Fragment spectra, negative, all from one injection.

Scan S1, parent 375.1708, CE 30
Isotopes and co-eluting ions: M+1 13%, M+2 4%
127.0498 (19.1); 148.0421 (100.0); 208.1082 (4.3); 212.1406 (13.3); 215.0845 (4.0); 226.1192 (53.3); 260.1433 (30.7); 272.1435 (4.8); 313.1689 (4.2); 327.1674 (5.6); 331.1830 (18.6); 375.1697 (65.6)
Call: Composition C15H27N4O5S-; not identified further. Likely class: Polypeptides. Estimated probability 0.99. Eluted at 5.5 min.
Annotated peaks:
- 375.1697 = C15H27N4O5S- precursor
- 313.1689 = C14H25N4O2S- loss of CH2O3
- 226.1192 = C12H18O4-•
- 215.0845 = C9H15N2O2S- loss of C6H12N2O3
- 208.1082 = C10H14N3O2- loss of C5H13NO3S
- 148.0421 = C5H10NO2S-
- 127.0498 = C5H7N2O2-

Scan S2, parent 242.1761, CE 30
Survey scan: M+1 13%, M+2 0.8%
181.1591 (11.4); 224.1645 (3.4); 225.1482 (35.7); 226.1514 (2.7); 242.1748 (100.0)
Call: Composition C13H24NO3-; not identified further. Estimated probability 1.00. Eluted at 13.0 min.
Annotated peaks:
- 242.1748 = C13H24NO3- precursor
- 225.1482 = C13H21O3- loss of NH3
- 224.1645 = C13H22NO2- loss of H2O
- 181.1591 = C12H21O- loss of CH3NO2

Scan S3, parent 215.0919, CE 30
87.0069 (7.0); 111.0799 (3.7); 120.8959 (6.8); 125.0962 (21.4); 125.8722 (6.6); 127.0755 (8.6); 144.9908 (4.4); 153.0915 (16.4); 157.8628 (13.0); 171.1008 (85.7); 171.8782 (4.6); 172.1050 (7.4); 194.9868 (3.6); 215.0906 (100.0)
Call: C10H15O5-; most likely C10H16O5 as [M-H]-. No structure assigned. Estimated probability 0.93. Eluted at 6.8 min.
Annotated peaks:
- 215.0906 = C10H15O5- precursor
- 171.1008 = C9H15O3- loss of CO2
- 153.0915 = C9H13O2- loss of CH2O3
- 127.0755 = C7H11O2- loss of C3H4O3
- 125.0962 = C8H13O- loss of C2H2O4
- 111.0799 = C7H11O- loss of C3H4O4

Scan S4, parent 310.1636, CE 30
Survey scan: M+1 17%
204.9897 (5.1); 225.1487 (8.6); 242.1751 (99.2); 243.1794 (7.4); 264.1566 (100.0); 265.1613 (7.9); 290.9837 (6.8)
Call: Composition C14H25NNaO5-; not identified further. Likely class: Fatty Acyls. This ion alone may not settle the call. Estimated probability 0.98. Eluted at 12.9 min.
Annotated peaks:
- 264.1566 = C13H23NNaO3- loss of CH2O2
- 242.1751 = C13H24NO3- loss of CHNaO2
- 225.1487 = C13H21O3- loss of CH4NNaO2

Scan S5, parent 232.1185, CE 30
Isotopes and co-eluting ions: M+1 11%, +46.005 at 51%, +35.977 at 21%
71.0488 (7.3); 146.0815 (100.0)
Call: C10H18NO5-; most likely C10H19NO5 as [M-H]-. No structure assigned. Likely class: Carboxylic acids and derivatives. Estimated probability 0.98. Eluted at 6.4 min.
Structure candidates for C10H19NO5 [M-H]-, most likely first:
- Methyl pantothenate, COC(=O)CCNC(=O)C(O)C(C)(C)CO (45%)
- CC(CNC(=O)C(O)C(C)(C)CO)C(=O)O (5%)
- Hopantenic acid, CC(C)(CO)C(O)C(=O)NCCCC(=O)O (4%)
- something else (46%)
Annotated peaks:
- 146.0815 = C6H12NO3- loss of C4H6O2
- 71.0488 = C4H7O- loss of C6H11NO4

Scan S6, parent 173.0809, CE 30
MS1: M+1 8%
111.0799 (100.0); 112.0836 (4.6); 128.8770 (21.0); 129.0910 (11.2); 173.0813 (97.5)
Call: C8H13O4-; most likely C8H14O4 as [M-H]-. No structure assigned. Estimated probability 0.90. Eluted at 8.5 min.
Structure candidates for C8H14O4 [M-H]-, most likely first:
- Suberic acid, O=C(O)CCCCCCC(=O)O (23%)
- something else (77%)
Annotated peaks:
- 173.0813 = C8H13O4- precursor
- 129.0910 = C7H13O2- loss of CO2
- 111.0799 = C7H11O- loss of CH2O3

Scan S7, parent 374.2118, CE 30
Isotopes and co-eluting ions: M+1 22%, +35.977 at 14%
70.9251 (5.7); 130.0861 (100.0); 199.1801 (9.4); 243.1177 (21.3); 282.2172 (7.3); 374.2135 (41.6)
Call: Composition C17H32N3O4S-; not identified further. Estimated probability 0.98. Eluted at 8.9 min.
Annotated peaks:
- 282.2172 = C15H28N3O2- loss of C2H4O2S
- 199.1801 = C11H23N2O- loss of C6H9NO3S
- 130.0861 = C6H12NO2-

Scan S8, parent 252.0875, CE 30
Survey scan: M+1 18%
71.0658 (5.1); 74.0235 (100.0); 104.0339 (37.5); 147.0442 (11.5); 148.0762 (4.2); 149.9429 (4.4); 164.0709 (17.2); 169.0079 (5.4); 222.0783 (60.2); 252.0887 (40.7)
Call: C12H14NO5-; most likely C12H15NO5 as [M-H]-. No structure assigned. Likely class: Carboxylic acids and derivatives. Estimated probability 0.99. Eluted at 7.2 min.
Structure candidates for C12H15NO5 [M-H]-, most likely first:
- O=C(NC(Cc1ccccc1)C(=O)O)C(O)CO (in silico) (20%)
- COc1ccc(CC(=O)NC(CO)C(=O)O)cc1 (3%)
- something else (77%)
Annotated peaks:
- 164.0709 = C9H10NO2- loss of C3H4O3
- 148.0762 = C9H10NO- loss of C3H4O4
- 147.0442 = C9H7O2- loss of C3H7NO3
- 104.0339 = C3H6NO3- loss of C9H8O2
- 74.0235 = C2H4NO2- loss of C10H10O3

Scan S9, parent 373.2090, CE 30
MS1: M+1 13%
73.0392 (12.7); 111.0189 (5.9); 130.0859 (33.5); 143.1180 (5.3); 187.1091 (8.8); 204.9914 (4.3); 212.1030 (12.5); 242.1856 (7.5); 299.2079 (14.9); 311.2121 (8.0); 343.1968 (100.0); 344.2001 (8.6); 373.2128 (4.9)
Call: C16H29N4O6-; most likely C16H30N4O6 as [M-H]-. No structure assigned. Estimated probability 0.93. Eluted at 7.7 min.
Annotated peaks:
- 343.1968 = C15H27N4O5- loss of CH2O
- 242.1856 = C12H24N3O2- loss of C4H5NO4
- 212.1030 = C9H14N3O3- loss of C7H15NO3
- 143.1180 = C7H15N2O-
- 130.0859 = C6H12NO2-
- 111.0189 = C4H3N2O2-
- 73.0392 = C2H5N2O-

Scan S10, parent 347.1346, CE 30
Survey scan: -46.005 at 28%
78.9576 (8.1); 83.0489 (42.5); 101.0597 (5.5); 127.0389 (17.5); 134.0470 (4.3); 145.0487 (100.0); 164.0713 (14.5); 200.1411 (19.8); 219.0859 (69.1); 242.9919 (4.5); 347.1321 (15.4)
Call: Composition C15H23O9-; not identified further. Estimated probability 0.98. Eluted at 8.7 min.
Annotated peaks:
- 347.1321 = C15H23O9- precursor
- 219.0859 = C9H15O6- loss of C6H8O3
- 145.0487 = C6H9O4-
- 127.0389 = C6H7O3-
- 101.0597 = C5H9O2-
- 83.0489 = C5H7O-

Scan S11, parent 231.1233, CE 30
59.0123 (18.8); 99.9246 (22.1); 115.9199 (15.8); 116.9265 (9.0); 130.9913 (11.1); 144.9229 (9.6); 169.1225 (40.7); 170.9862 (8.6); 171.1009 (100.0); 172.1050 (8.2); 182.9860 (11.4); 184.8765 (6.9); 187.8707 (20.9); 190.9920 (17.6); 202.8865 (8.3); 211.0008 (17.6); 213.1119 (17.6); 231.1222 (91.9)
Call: Composition C11H19O5-; not identified further. Likely class: Hydroxy acids and derivatives. Estimated probability 0.98. Eluted at 9.9 min.
Annotated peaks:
- 231.1222 = C11H19O5- precursor
- 213.1119 = C11H17O4- loss of H2O
- 171.1009 = C9H15O3- loss of C2H4O2
- 169.1225 = C10H17O2- loss of CH2O3

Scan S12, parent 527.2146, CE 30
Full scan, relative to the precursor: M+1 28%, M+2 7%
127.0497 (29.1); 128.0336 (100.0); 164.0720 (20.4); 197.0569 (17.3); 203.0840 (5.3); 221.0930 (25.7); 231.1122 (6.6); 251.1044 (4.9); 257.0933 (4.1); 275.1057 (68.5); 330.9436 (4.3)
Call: C26H31N4O8-; most likely C26H32N4O8 as [M-H]-. No structure assigned. Estimated probability 0.98. Eluted at 8.2 min.
Structure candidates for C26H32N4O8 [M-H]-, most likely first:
- NC(Cc1ccccc1)C(=O)NC(CO)C(=O)NC(CCC(=O)O)C(=O)NC(Cc1ccccc1)C(=O)O (in silico) (14%)
- something else (86%)
Annotated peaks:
- 275.1057 = C19H15O2-
- 231.1122 = C13H15N2O2-
- 221.0930 = C14H11N3-•
- 203.0840 = C16H11-
- 128.0336 = C5H6NO3-
- 127.0497 = C5H7N2O2-

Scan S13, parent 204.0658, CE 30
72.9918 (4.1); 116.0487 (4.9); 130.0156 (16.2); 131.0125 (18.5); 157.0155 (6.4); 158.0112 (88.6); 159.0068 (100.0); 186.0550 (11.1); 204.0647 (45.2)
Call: [M-H]- of C11H11NO3: Indolelactic acid, O=C(O)C(O)Cc1c[nH]c2ccccc12. Likely class: Indoles and derivatives. Estimated probability 0.90. Eluted at 7.9 min.
Structure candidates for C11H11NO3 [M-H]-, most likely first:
- Indolelactic acid, O=C(O)C(O)Cc1c[nH]c2ccccc12 (90%)
- something else (10%)
Annotated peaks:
- 204.0647 = C11H10NO3- precursor
- 186.0550 = C11H8NO2- loss of H2O
- 116.0487 = C8H6N- loss of C3H4O3
- 72.9918 = C2HO3- loss of C9H9N

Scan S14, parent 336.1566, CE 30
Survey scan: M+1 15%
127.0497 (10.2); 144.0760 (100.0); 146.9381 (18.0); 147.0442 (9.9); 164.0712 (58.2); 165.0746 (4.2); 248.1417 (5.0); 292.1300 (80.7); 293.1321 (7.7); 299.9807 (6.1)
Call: C16H22N3O5-; most likely C16H23N3O5 as [M-H]-. No structure assigned. Estimated probability 0.99. Eluted at 6.0 min.
Structure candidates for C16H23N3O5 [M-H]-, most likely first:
- Ala-Thr-Phe, CC(N)C(=O)NC(C(=O)NC(Cc1ccccc1)C(=O)O)C(C)O (50%)
- Thr-Ala-Phe, CC(NC(=O)C(N)C(C)O)C(=O)NC(Cc1ccccc1)C(=O)O (10%)
- something else (40%)
Annotated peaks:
- 164.0712 = C9H10NO2- loss of C7H12N2O3
- 147.0442 = C9H7O2- loss of C7H15N3O3
- 144.0760 = C5H10N3O2- loss of C11H12O3
- 127.0497 = C5H7N2O2-

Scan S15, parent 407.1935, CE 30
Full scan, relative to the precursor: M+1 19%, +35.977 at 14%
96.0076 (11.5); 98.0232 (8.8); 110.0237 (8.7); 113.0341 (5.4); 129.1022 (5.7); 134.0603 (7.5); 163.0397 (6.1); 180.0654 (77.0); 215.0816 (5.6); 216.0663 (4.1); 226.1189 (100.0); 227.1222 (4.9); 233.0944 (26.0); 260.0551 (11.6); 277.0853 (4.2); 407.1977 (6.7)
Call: Composition C19H27N4O6-; not identified further. Likely class: Polypeptides. Estimated probability 1.00. Eluted at 6.3 min.
Annotated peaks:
- 260.0551 = C13H10NO5- loss of C6H17N3O
- 233.0944 = C17H13O- loss of C2H14N4O5
- 215.0816 = C12H11N2O2- loss of C7H16N2O4
- 180.0654 = C9H10NO3-
- 163.0397 = C9H7O3-
- 134.0603 = C8H8NO-
- 129.1022 = C6H13N2O-
- 113.0341 = C4H5N2O2-
- 110.0237 = C5H4NO2-
- 98.0232 = C4H4NO2-
- 96.0076 = C4H2NO2-

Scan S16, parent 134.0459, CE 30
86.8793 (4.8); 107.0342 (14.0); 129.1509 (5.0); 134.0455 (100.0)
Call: Composition C4H8NO4-; not identified further. Estimated probability 0.90. Eluted at 10.3 min.
Annotated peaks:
- 134.0455 = C4H8NO4- precursor
- 107.0342 = C3H7O4- loss of HCN

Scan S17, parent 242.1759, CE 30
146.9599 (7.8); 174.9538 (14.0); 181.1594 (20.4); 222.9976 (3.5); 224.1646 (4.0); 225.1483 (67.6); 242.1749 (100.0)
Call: C13H24NO3-; most likely C13H25NO3 as [M-H]-. No structure assigned. Estimated probability 0.97. Eluted at 14.2 min.
Structure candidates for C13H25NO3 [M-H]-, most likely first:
- 13-amino-13-oxotridecanoic acid, NC(=O)CCCCCCCCCCCC(=O)O (in silico) (18%)
- something else (82%)
Annotated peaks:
- 242.1749 = C13H24NO3- precursor
- 225.1483 = C13H21O3- loss of NH3
- 224.1646 = C13H22NO2- loss of H2O

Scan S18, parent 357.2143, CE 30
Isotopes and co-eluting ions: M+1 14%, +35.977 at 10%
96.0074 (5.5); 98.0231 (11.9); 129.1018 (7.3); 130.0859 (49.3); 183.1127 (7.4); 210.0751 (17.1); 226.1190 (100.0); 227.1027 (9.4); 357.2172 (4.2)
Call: Composition C16H29N4O5-; not identified further. Estimated probability 1.00. Eluted at 8.5 min.
Annotated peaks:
- 227.1027 = C10H15N2O4- loss of C6H14N2O
- 226.1190 = C12H18O4-•
- 210.0751 = C10H12NO4- loss of C6H17N3O
- 183.1127 = C9H15N2O2- loss of C7H14N2O3
- 130.0859 = C6H12NO2-
- 129.1018 = C6H13N2O-
- 98.0231 = C4H4NO2-

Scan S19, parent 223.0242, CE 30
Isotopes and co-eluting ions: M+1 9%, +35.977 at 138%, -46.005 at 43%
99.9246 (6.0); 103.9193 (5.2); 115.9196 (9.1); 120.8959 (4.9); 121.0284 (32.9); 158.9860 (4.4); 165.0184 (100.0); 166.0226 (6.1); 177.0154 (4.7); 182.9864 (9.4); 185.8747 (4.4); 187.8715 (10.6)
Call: Composition C10H7O6-; not identified further. Estimated probability 0.95. Eluted at 8.3 min.
Annotated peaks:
- 165.0184 = C8H5O4- loss of C2H2O2
- 121.0284 = C7H5O2- loss of C3H2O4

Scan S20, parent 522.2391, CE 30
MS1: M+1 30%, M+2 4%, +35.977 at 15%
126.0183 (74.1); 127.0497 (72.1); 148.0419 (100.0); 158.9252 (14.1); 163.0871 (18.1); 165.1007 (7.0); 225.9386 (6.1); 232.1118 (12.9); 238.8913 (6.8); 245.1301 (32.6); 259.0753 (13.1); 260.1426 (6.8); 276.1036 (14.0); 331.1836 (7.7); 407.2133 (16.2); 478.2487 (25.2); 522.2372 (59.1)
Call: C24H36N5O6S-; most likely C24H37N5O6S as [M-H]-. No structure assigned. Estimated probability 0.97. Eluted at 7.7 min.
Structure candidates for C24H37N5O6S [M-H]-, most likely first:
- CSCCC(NC(=O)C(CCC(N)=O)NC(=O)C(NC(=O)C(N)Cc1ccccc1)C(C)C)C(=O)O (in silico) (19%)
- something else (81%)
Annotated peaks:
- 522.2372 = C24H36N5O6S- precursor
- 276.1036 = C15H18NO2S-
- 259.0753 = C18H11O2-
- 245.1301 = C11H21N2O2S-
- 232.1118 = C17H14N-
- 163.0871 = C9H11N2O-
- 148.0419 = C5H10NO2S-
- 127.0497 = C5H7N2O2-
- 126.0183 = C5H4NO3-

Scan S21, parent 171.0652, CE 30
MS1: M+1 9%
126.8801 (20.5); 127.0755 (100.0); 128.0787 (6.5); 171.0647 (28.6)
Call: C8H11O4-; most likely C8H12O4 as [M-H]-. No structure assigned. Estimated probability 0.99. Eluted at 8.6 min.
Annotated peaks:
- 171.0647 = C8H11O4- precursor
- 127.0755 = C7H11O2- loss of CO2

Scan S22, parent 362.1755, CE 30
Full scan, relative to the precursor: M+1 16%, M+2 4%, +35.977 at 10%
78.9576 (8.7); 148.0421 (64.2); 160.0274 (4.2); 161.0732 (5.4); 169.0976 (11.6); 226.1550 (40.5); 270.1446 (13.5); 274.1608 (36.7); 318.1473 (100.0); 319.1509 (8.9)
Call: C15H28N3O5S-; most likely C15H29N3O5S as [M-H]-. No structure assigned. Estimated probability 0.91. Eluted at 7.0 min.
Structure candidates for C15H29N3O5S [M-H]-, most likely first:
- Ile-Thr-Met, CCC(C)C(N)C(=O)NC(C(=O)NC(CCSC)C(=O)O)C(C)O (7%)
- Leu-Thr-Met, CSCCC(NC(=O)C(NC(=O)C(N)CC(C)C)C(C)O)C(=O)O (4%)
- something else (89%)
Annotated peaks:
- 318.1473 = C13H24N3O4S- loss of C2H4O
- 270.1446 = C12H20N3O4- loss of C3H8OS
- 226.1550 = C11H20N3O2- loss of C4H8O3S
- 169.0976 = C8H13N2O2- loss of C7H15NO3S
- 161.0732 = C6H13N2OS-
- 148.0421 = C5H10NO2S-

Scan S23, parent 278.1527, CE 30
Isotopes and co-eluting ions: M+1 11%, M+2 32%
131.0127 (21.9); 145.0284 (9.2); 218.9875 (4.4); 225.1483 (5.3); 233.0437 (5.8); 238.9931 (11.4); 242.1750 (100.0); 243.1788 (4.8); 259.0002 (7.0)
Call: C13H25ClNO3-; most likely C13H25NO3 as [M+Cl]-. No structure assigned. Likely class: Fatty Acyls. This ion alone may not settle the call. Estimated probability 0.93. Eluted at 12.9 min.
Annotated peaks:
- 242.1750 = C13H24NO3- loss of HCl

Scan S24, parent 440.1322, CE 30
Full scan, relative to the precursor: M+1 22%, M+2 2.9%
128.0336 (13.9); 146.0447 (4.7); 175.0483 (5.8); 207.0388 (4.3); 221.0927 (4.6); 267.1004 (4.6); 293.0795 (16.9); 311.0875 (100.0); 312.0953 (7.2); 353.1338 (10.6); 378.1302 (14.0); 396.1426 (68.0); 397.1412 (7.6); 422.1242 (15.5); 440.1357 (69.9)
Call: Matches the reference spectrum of folic acid. Formula C19H19N7O6, ion [M-H]-, structure Nc1nc(=O)c2nc(CNc3ccc(C(=O)NC(CCC(=O)O)C(=O)O)cc3)cnc2[nH]1. Eluted at 6.3 min.
Annotated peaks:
- 378.1302 = C18H16N7O3- loss of CH2O3
- 353.1338 = C17H17N6O3- loss of C2HNO3
- 311.0875 = C14H11N6O3- loss of C5H7NO3
- 146.0447 = C5H8NO4-
- 128.0336 = C5H6NO3-

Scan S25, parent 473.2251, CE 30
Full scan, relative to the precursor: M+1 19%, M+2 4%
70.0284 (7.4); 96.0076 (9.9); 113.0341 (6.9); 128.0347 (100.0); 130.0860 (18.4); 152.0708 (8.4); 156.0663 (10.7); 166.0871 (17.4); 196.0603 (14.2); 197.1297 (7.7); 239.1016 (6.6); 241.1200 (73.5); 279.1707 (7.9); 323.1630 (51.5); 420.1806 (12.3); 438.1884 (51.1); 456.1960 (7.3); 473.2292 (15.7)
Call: C20H33N4O9-; most likely C20H34N4O9 as [M-H]-. No structure assigned. Likely class: Polypeptides. Estimated probability 0.91. Eluted at 8.2 min.
Annotated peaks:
- 456.1960 = C20H30N3O9- loss of NH3
- 241.1200 = C14H15N3O-•
- 239.1016 = C11H15N2O4-
- 196.0603 = C9H10NO4-
- 156.0663 = C7H10NO3-
- 152.0708 = C8H10NO2-
- 130.0860 = C6H12NO2-
- 128.0347 = C5H6NO3-
- 113.0341 = C4H5N2O2-
- 96.0076 = C4H2NO2-
- 70.0284 = C3H4NO-

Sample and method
Organism or sample type: Homo sapiens
MS platform: Agilent 6545 QTOF
Run details: genotype: control (empty vector); extract: 80% methanol; strain: MDA-MB-231; material: breast cancer cells; chromatography: Reversed phase; Agilent InfityLab Poroshell 120 SB-C18 (100 x 2.1mm, 2.7um)
Title: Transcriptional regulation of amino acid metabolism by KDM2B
